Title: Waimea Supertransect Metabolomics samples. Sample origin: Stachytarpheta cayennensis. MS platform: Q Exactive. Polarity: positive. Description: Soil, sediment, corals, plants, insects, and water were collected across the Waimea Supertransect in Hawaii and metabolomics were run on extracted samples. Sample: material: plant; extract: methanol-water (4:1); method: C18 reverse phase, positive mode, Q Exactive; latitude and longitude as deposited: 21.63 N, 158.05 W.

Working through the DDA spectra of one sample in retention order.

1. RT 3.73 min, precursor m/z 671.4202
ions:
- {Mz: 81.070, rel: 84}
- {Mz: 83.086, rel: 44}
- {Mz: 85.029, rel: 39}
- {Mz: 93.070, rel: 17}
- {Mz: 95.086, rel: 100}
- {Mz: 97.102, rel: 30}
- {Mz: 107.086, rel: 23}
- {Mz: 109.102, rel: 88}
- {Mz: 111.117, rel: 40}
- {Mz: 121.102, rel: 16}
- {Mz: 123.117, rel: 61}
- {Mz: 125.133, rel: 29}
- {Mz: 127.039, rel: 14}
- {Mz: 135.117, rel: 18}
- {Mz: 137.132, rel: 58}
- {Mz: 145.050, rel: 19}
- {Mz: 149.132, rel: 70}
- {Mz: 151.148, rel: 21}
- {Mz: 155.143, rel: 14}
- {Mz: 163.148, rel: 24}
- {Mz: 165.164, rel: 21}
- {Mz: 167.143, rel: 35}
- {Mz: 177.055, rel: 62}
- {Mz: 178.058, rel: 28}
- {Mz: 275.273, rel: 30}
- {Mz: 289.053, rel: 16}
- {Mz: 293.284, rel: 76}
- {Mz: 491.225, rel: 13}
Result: Likely formula C32H62O14 ([M+H]+, ion C32H63O14+).
Peak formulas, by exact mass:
  m/z 81.070 C6H9+
  m/z 83.086 C6H11+
  m/z 85.029 C4H5O2+
  m/z 93.070 C7H9+
  m/z 95.086 C7H11+
  m/z 97.102 C7H13+
  m/z 107.086 C8H11+
  m/z 109.102 C8H13+
  m/z 111.117 C8H15+
  m/z 121.102 C9H13+
  m/z 123.117 C9H15+
  m/z 125.133 C9H17+
  m/z 127.039 C6H7O3+
  m/z 135.117 C10H15+
  m/z 137.132 C10H17+
  m/z 145.050 C6H9O4+
  m/z 149.132 C11H17+
  m/z 151.148 C11H19+
  m/z 155.143 C10H19O+
  m/z 163.148 C12H19+
  m/z 165.164 C12H21+
  m/z 167.143 C11H19O+
  m/z 177.055 C10H9O3+
  m/z 275.273 C20H35+
  m/z 293.284 C20H37O+

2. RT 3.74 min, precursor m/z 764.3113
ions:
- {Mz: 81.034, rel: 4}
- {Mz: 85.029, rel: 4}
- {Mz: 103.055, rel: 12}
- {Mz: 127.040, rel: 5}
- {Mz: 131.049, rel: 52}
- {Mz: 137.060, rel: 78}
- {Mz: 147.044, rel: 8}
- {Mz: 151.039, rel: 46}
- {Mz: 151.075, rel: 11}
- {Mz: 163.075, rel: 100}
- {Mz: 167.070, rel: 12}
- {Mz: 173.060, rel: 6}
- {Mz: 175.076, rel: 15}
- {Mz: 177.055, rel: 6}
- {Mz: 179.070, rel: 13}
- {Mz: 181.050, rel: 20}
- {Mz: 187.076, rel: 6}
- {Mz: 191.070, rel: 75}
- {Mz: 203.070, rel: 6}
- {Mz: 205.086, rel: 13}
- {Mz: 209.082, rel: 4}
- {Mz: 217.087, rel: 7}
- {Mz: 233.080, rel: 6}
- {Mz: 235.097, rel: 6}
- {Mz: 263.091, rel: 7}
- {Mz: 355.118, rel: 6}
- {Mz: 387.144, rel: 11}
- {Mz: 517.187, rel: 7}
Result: Likely formula C37H46O16 ([M+NH4]+, ion C37H50NO16+). Likely class: Lignan glycosides.
Peak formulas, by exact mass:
  m/z 81.034 C5H5O+
  m/z 85.029 C4H5O2+
  m/z 103.055 C8H7+
  m/z 127.040 C6H7O3+
  m/z 131.049 C9H7O+
  m/z 137.060 C8H9O2+
  m/z 147.044 C9H7O2+
  m/z 151.039 C8H7O3+
  m/z 151.075 C9H11O2+
  m/z 163.075 C10H11O2+
  m/z 167.070 C9H11O3+
  m/z 173.060 C11H9O2+
  m/z 175.076 C11H11O2+
  m/z 177.055 C10H9O3+
  m/z 179.070 C10H11O3+
  m/z 181.050 C9H9O4+
  m/z 187.076 C12H11O2+
  m/z 191.070 C11H11O3+
  m/z 203.070 C12H11O3+
  m/z 205.086 C12H13O3+
  m/z 209.082 C11H13O4+
  m/z 217.087 C13H13O3+
  m/z 233.080 C13H13O4+
  m/z 235.097 C13H15O4+
  m/z 263.091 C14H15O5+
  m/z 355.118 C20H19O6+
  m/z 387.144 C21H23O7+

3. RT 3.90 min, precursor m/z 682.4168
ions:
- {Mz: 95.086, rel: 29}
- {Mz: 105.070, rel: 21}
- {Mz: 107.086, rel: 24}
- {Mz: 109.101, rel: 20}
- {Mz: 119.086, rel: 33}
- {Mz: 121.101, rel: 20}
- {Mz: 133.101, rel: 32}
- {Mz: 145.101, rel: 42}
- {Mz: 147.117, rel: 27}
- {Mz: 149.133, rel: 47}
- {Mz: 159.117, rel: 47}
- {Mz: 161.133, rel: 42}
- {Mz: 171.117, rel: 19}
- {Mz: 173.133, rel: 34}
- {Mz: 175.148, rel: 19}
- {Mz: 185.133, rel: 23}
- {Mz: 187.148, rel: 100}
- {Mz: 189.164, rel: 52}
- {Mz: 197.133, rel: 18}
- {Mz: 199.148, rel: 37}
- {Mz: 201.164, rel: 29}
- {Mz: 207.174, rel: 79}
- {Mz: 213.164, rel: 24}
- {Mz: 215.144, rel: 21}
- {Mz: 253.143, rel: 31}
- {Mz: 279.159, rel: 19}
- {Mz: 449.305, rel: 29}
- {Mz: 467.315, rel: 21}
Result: Likely formula C36H56O11 ([M+NH4]+, ion C36H60NO11+). Likely class: Prenol lipids.
Peak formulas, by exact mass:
  m/z 95.086 C7H11+
  m/z 105.070 C8H9+
  m/z 107.086 C8H11+
  m/z 109.101 C8H13+
  m/z 119.086 C9H11+
  m/z 121.101 C9H13+
  m/z 133.101 C10H13+
  m/z 145.101 C11H13+
  m/z 147.117 C11H15+
  m/z 149.133 C11H17+
  m/z 159.117 C12H15+
  m/z 161.133 C12H17+
  m/z 171.117 C13H15+
  m/z 173.133 C13H17+
  m/z 175.148 C13H19+
  m/z 185.133 C14H17+
  m/z 187.148 C14H19+
  m/z 189.164 C14H21+
  m/z 197.133 C15H17+
  m/z 199.148 C15H19+
  m/z 201.164 C15H21+
  m/z 207.174 C14H23O+
  m/z 213.164 C16H21+
  m/z 215.144 C15H19O+
  m/z 253.143 C14H21O4+
  m/z 279.159 C16H23O4+

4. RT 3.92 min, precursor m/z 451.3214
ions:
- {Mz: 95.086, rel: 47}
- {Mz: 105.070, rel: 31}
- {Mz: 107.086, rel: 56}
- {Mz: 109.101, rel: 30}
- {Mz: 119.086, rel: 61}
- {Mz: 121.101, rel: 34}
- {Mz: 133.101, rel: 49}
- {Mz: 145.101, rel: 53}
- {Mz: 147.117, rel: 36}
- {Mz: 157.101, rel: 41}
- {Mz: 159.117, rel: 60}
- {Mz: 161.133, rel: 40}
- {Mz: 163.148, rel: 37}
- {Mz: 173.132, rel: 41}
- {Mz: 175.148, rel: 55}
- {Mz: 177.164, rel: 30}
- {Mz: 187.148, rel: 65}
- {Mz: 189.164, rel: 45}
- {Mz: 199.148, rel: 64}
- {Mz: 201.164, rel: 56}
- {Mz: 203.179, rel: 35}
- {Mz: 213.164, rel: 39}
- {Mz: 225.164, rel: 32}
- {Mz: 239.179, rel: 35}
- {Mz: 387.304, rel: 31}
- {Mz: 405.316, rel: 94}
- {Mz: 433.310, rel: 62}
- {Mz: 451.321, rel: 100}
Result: C30H42O3, seen as [M+H]+. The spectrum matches Dysolenticin B, CC(C)=CC1C=C(C2CCC3(C)C4=CCC5C(C)(C)C(=O)CCC5(C)C4CCC23C)C(=O)O1 (MSI level 2). Compound class: Lipids and lipid-like molecules / Prenol lipids.
Peak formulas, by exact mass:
  m/z 107.086 C8H11+
  m/z 119.086 C9H11+
  m/z 121.101 C9H13+
  m/z 133.101 C10H13+
  m/z 145.101 C11H13+
  m/z 147.117 C11H15+
  m/z 157.101 C12H13+
  m/z 159.117 C12H15+
  m/z 161.133 C12H17+
  m/z 163.148 C12H19+
  m/z 173.132 C13H17+
  m/z 175.148 C13H19+
  m/z 177.164 C13H21+
  m/z 187.148 C14H19+
  m/z 189.164 C14H21+
  m/z 199.148 C15H19+
  m/z 201.164 C15H21+
  m/z 203.179 C15H23+
  m/z 213.164 C16H21+
  m/z 225.164 C17H21+
  m/z 239.179 C18H23+
  m/z 387.304 C29H39+
  m/z 405.316 C29H41O+
  m/z 433.310 C30H41O2+
  m/z 451.321 precursor

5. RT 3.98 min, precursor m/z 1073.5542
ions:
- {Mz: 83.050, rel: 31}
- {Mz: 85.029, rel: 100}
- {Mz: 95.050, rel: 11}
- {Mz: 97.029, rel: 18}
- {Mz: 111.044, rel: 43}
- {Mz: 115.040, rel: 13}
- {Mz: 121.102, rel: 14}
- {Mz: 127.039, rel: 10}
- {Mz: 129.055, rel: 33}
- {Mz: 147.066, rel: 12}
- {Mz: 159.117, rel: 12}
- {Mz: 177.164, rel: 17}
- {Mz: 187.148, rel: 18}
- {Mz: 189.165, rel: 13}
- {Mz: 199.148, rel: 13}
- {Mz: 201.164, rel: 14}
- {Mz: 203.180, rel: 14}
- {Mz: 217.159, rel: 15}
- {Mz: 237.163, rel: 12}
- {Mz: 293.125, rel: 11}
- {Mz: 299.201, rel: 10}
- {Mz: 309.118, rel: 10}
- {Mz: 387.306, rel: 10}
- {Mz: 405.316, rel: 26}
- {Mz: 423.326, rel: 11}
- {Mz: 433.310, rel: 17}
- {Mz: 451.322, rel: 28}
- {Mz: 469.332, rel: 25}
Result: Level 3: related to the [M+H-H2O]+ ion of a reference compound, CC1OC(OC2C(O)COC(OC3C(C)OC(OC4C(OC(=O)C56CCC(C)(C)CC5C5=CCC7C8(C)CC(O)C(O)C(C)(CO)C8C(O)CC7(C)C5(C)CC6)OCC(O)C4O)C(O)C3O)C2O)C(O)C(O)C1O, with +CH2O (+30.0106 Da). 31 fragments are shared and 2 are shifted. That gives C53H85O22+. Treat the relationship as a lead only.
Peak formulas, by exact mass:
  m/z 83.050 C5H7O+
  m/z 85.029 C4H5O2+
  m/z 97.029 C5H5O2+
  m/z 111.044 C6H7O2+
  m/z 115.040 C5H7O3+
  m/z 127.039 C6H7O3+
  m/z 129.055 C6H9O3+
  m/z 147.066 C6H11O4+
  m/z 159.117 C12H15+
  m/z 177.164 C13H21+
  m/z 187.148 C14H19+
  m/z 189.165 C14H21+
  m/z 199.148 C15H19+
  m/z 201.164 C15H21+
  m/z 203.180 C15H23+
  m/z 217.159 C15H21O+
  m/z 309.118 C12H21O9+
  m/z 387.306 C29H39+
  m/z 405.316 C29H41O+
  m/z 423.326 C29H43O2+
  m/z 433.310 C30H41O2+
  m/z 451.322 C30H43O3+
  m/z 469.332 C30H45O4+
